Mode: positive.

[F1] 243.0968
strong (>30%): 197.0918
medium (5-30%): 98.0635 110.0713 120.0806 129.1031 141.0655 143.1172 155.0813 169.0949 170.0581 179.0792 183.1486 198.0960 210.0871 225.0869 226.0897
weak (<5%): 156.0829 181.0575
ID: C10H15N2O5+; most likely C10H14N2O5 as [M+H]+. No structure assigned. Eluted at 2.0 min.
Peaks: 120.0806 = C8H10N+; 141.0655 = C6H9N2O2+; 143.1172 = C7H15N2O+ loss of C3O4; 155.0813 = C7H11N2O2+ loss of C3H4O3; 197.0918 = C9H13N2O3+ loss of CH2O2; 225.0869 = C10H13N2O4+ loss of H2O

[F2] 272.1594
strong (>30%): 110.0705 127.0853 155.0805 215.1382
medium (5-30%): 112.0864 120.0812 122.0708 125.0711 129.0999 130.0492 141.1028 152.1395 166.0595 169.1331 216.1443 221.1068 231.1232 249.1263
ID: C12H22N3O4+; most likely C12H21N3O4 as [M+H]+. No structure assigned. Eluted at 2.0 min.
Structure candidates for C12H21N3O4 [M+H]+, most likely first: Gly-Pro-Val, CC(C)C(NC(=O)C1CCCN1C(=O)CN)C(=O)O: 29%; other: 71%
Peaks: 110.0705 = C5H8N3+; 112.0864 = C5H10N3+; 120.0812 = C8H10N+; 122.0708 = C6H8N3+; 125.0711 = C6H9N2O+; 127.0853 = C6H11N2O+; 130.0492 = C5H8NO3+; 155.0805 = C7H11N2O2+; 169.1331 = C9H17N2O+; 215.1382 = C10H19N2O3+ loss of C2H3NO

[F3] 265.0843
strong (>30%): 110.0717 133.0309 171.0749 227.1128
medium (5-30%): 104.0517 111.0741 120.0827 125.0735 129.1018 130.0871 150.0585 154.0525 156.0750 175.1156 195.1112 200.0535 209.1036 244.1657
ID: C9H17N2O5S+; most likely C9H16N2O5S as [M+H]+. No structure assigned. Eluted at 2.9 min.
Structure candidates for C9H16N2O5S [M+H]+, most likely first: CSCCC(NC(=O)CC(N)C(=O)O)C(=O)O: 22%; Asp-Met, CSCCC(NC(=O)C(N)CC(=O)O)C(=O)O: 7%; other: 71%
Peaks: 104.0517 = C4H10NS+; 120.0827 = C5H14NS+; 129.1018 = C6H13N2O+; 133.0309 = C5H9O2S+; 150.0585 = C5H12NO2S+; 154.0525 = C4H12NO3S+; 171.0749 = C7H11N2O3+ loss of C2H6O2S; 200.0535 = C8H10NO5+ loss of CH7NS

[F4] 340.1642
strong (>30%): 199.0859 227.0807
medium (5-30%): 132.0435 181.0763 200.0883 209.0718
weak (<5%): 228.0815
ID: C19H22N3O3+; most likely C19H21N3O3 as [M+H]+. No structure assigned. Likely class: Harmala alkaloids. Eluted at 7.5 min.
Structure candidates for C19H21N3O3 [M+H]+, most likely first: CCC(C)C(NC(=O)c1cc2c([nH]c3ccccc32)c(C)n1)C(=O)O: 34%; Cc1nc(C(=O)NC(CC(C)C)C(=O)O)cc2c1[nH]c1ccccc12: 23%; other: 43%
Peaks: 132.0435 = C8H6NO+; 181.0763 = C12H9N2+; 199.0859 = C12H11N2O+; 227.0807 = C13H11N2O2+

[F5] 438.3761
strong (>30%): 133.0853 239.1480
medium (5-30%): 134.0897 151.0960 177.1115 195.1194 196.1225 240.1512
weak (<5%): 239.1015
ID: C23H52NO6+; most likely C23H48O6 as [M+NH4]+. No structure assigned. Likely class: Organooxygen compounds. Eluted at 9.5 min.
Structure candidates for C23H48O6 [M+NH4]+, most likely first: 2-[2-[2-[2-(2-tridecoxyethoxy)ethoxy]ethoxy]ethoxy]ethanol, CCCCCCCCCCCCCOCCOCCOCCOCCOCCO: 13%; CCCCCCCCCCCC(C)OCCOCCOCCOCCOCCO (in silico): 12%; other: 75%
Peaks: 151.0960 = C6H15O4+; 239.1480 = C10H23O6+

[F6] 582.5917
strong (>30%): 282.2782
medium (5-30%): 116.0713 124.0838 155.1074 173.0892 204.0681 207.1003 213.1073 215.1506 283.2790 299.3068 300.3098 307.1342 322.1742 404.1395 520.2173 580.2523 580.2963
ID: Ion formula C36H76N3O2+; adduct and structure open. This ion alone may not settle the call. Eluted at 10.7 min.
Peaks: 282.2782 = C18H36NO+

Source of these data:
Source: Staphylococcus aureus
MS platform: maXis
Preparation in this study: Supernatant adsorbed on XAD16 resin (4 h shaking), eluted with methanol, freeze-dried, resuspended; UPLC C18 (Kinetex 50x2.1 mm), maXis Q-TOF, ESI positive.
Study design: Cutibacterium acnes and Staphylococcus aureus were grown alone and together in BHI liquid medium under anaerobic conditions for 3-5 days. Culture supernatants were extracted with XAD16 resin to compare the metabolites of monocultures and cocultures. Medium blanks, solvent blanks and a standard mix were also run.
Material: culture supernatant XAD16 extract
Setting: anaerobic culture
Method: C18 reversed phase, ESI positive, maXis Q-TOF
Treatment: monoculture
Medium: BHI liquid medium
Strain: JE2
Title: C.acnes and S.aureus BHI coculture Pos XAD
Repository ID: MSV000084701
